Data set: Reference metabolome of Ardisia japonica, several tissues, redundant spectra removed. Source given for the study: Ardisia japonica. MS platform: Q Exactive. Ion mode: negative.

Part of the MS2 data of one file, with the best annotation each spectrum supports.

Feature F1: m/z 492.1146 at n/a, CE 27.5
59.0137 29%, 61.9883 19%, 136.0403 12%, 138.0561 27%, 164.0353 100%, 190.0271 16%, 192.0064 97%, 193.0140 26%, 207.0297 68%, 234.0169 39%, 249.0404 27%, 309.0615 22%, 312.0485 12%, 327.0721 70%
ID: Best ion formula, uncertain: C22H22NO12-.
Peak formulas, by exact mass: 59.0137 C2H3O2- | 136.0403 C7H6NO2- | 138.0561 C7H8NO2- | 164.0353 C8H6NO3- | 190.0271 C10H6O4-• | 193.0140 C9H5O5- | 207.0297 C10H7O5- | 234.0169 C11H6O6-• | 249.0404 C12H9O6- | 309.0615 C14H13O8- | 312.0485 C13H12O9-• | 327.0721 C14H15O9-

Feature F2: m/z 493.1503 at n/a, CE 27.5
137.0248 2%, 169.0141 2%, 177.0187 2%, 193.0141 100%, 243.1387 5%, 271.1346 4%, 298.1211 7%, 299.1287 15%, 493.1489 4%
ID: Best formula C27H26O9 as [M-H]-; not identified further.
Peak formulas, by exact mass: 193.0141 C9H5O5- | 243.1387 C16H19O2- | 299.1287 C18H19O4- | 493.1489 C27H25O9- (precursor)

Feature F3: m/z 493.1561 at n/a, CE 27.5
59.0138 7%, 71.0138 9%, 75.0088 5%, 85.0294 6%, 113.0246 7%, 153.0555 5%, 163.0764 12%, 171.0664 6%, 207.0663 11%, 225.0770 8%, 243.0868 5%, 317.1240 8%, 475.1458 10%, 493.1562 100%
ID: Composition C20H29O14-; not identified further.
Peak formulas, by exact mass: 59.0138 C2H3O2- | 71.0138 C3H3O2- | 75.0088 C2H3O3- | 85.0294 C4H5O2- | 113.0246 C5H5O3- | 153.0555 C8H9O3- | 163.0764 C10H11O2- | 171.0664 C8H11O4- | 207.0663 C11H11O4- | 225.0770 C11H13O5- | 243.0868 C11H15O6- | 317.1240 C14H21O8- | 475.1458 C20H27O13- | 493.1562 C20H29O14- (precursor)

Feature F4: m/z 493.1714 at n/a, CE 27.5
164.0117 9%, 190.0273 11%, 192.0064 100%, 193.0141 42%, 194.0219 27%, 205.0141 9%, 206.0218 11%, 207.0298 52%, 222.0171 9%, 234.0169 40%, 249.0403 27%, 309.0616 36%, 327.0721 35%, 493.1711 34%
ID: Likely formula C24H30O11 ([M-H]-, ion C24H29O11-).
Chance of each structure for C24H30O11 [M-H]-: C=CC(C)(O)CCC=C(C)C(=O)OCC1OC2c3c(cc(O)c(OC)c3O)C(=O)OC2C(O)C1O (in silico) 8% | COc1c(O)cc2c(c1O)C1OC(COC(=O)C3=CCC(C(C)(C)O)CC3)C(O)C(O)C1OC2=O (in silico) 4% | other 88%
Peak formulas, by exact mass: 190.0273 C10H6O4-• | 193.0141 C9H5O5- | 194.0219 C9H6O5-• | 206.0218 C10H6O5-• | 207.0298 C10H7O5- | 234.0169 C11H6O6-• | 249.0403 C12H9O6- | 309.0616 C14H13O8- | 327.0721 C14H15O9- | 493.1711 C24H29O11- (precursor)

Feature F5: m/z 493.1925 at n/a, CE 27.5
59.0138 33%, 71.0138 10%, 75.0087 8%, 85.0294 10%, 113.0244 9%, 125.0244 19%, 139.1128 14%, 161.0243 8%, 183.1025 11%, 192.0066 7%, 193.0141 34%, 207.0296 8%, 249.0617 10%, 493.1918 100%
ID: Composition C21H33O13-; not identified further.
Peak formulas, by exact mass: 59.0138 C2H3O2- | 71.0138 C3H3O2- | 75.0087 C2H3O3- | 85.0294 C4H5O2- | 113.0244 C5H5O3- | 125.0244 C6H5O3- | 139.1128 C9H15O- | 161.0243 C9H5O3- | 183.1025 C10H15O3- | 193.0141 C9H5O5- | 207.0296 C10H7O5- | 249.0617 C9H13O8- | 493.1918 C21H33O13- (precursor)

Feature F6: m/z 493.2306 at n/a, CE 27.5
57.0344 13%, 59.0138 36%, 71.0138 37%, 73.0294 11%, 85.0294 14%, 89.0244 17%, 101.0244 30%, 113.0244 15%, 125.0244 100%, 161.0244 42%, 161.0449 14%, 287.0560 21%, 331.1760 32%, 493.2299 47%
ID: Composition C22H37O12-; not identified further.
Peak formulas, by exact mass: 57.0344 C3H5O- | 59.0138 C2H3O2- | 71.0138 C3H3O2- | 73.0294 C3H5O2- | 85.0294 C4H5O2- | 89.0244 C3H5O3- | 101.0244 C4H5O3- | 113.0244 C5H5O3- | 125.0244 C6H5O3- | 161.0244 C9H5O3- | 161.0449 C6H9O5- | 331.1760 C16H27O7- | 493.2299 C22H37O12- (precursor)

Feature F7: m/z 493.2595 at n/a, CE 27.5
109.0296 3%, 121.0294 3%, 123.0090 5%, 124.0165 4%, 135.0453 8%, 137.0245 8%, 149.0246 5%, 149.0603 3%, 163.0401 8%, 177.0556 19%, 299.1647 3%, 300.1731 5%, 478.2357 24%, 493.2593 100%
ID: Best ion formula, uncertain: C30H37O6-.
Peak formulas, by exact mass: 109.0296 C6H5O2- | 121.0294 C7H5O2- | 124.0165 C6H4O3-• | 135.0453 C8H7O2- | 137.0245 C7H5O3- | 149.0246 C8H5O3- | 149.0603 C9H9O2- | 163.0401 C9H7O3- | 177.0556 C10H9O3- | 299.1647 C19H23O3- | 300.1731 C19H24O3-• | 478.2357 C29H34O6-• | 493.2593 C30H37O6- (precursor)

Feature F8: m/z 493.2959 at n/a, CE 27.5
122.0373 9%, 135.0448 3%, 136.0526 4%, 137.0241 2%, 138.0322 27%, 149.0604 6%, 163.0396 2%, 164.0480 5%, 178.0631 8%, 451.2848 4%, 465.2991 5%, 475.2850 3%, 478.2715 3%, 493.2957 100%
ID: Composition C31H41O5-; not identified further.
Peak formulas, by exact mass: 122.0373 C7H6O2-• | 135.0448 C8H7O2- | 136.0526 C8H8O2-• | 137.0241 C7H5O3- | 138.0322 C7H6O3-• | 149.0604 C9H9O2- | 163.0396 C9H7O3- | 164.0480 C9H8O3-• | 178.0631 C10H10O3-• | 451.2848 C29H39O4- | 475.2850 C31H39O4- | 493.2957 C31H41O5- (precursor)

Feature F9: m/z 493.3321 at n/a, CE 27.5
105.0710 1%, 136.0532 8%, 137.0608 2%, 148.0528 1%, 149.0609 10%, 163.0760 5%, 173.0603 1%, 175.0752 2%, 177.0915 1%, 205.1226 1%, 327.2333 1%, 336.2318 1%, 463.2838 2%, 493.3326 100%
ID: Likely formula C32H46O4 ([M-H]-, ion C32H45O4-).
Chance of each structure for C32H46O4 [M-H]-: COc1cc(O)cc(CCCCCCCC=CCCCCCc2cc(O)cc(O)c2CC=C(C)C)c1 (in silico) 5% | COc1cc(O)cc(CCCCCCCC=CCCCCCc2cc(O)c(CC=C(C)C)c(O)c2)c1 (in silico) 4% | COc1cc(CCCCCCCC=CCC=CCCCCCc2cc(O)c(C)c(O)c2)cc(OC)c1 (in silico) 3% | COc1cc(CCCCCCCC=CCCCCCCCC2=CC(=O)C(C)=C(C)C2=O)cc(O)c1C (in silico) 3% | other 85%
Peak formulas, by exact mass: 105.0710 C8H9- | 136.0532 C8H8O2-• | 137.0608 C8H9O2- | 149.0609 C9H9O2- | 163.0760 C10H11O2- | 173.0603 C11H9O2- | 177.0915 C11H13O2- | 205.1226 C13H17O2- | 327.2333 C22H31O2- | 336.2318 C20H32O4-• | 493.3326 C32H45O4- (precursor)

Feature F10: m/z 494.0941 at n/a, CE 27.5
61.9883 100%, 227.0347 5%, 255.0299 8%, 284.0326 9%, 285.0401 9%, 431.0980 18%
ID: Level 4: C21H20NO13-.
Peak formulas, by exact mass: 227.0347 C13H7O4- | 285.0401 C15H9O6-

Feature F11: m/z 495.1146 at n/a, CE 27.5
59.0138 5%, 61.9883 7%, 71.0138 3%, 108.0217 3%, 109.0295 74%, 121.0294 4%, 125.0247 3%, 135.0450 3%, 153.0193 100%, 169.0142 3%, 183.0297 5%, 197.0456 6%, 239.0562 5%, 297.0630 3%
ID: Likely formula C22H24O13 ([M-H]-, ion C22H23O13-).
Peak formulas, by exact mass: 59.0138 C2H3O2- | 109.0295 C6H5O2- | 153.0193 C7H5O4- | 183.0297 C8H7O5- | 197.0456 C9H9O5- | 239.0562 C11H11O6-

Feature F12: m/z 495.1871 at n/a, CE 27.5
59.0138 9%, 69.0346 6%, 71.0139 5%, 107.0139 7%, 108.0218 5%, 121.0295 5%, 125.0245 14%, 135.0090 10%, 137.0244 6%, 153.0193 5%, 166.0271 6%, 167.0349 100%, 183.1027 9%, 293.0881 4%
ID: Likely formula C24H32O11 ([M-H]-, ion C24H31O11-).
Peak formulas, by exact mass: 59.0138 C2H3O2- | 69.0346 C4H5O- | 71.0139 C3H3O2- | 121.0295 C7H5O2- | 125.0245 C6H5O3- | 137.0244 C7H5O3- | 153.0193 C7H5O4- | 167.0349 C8H7O4- | 183.1027 C10H15O3- | 293.0881 C11H17O9-
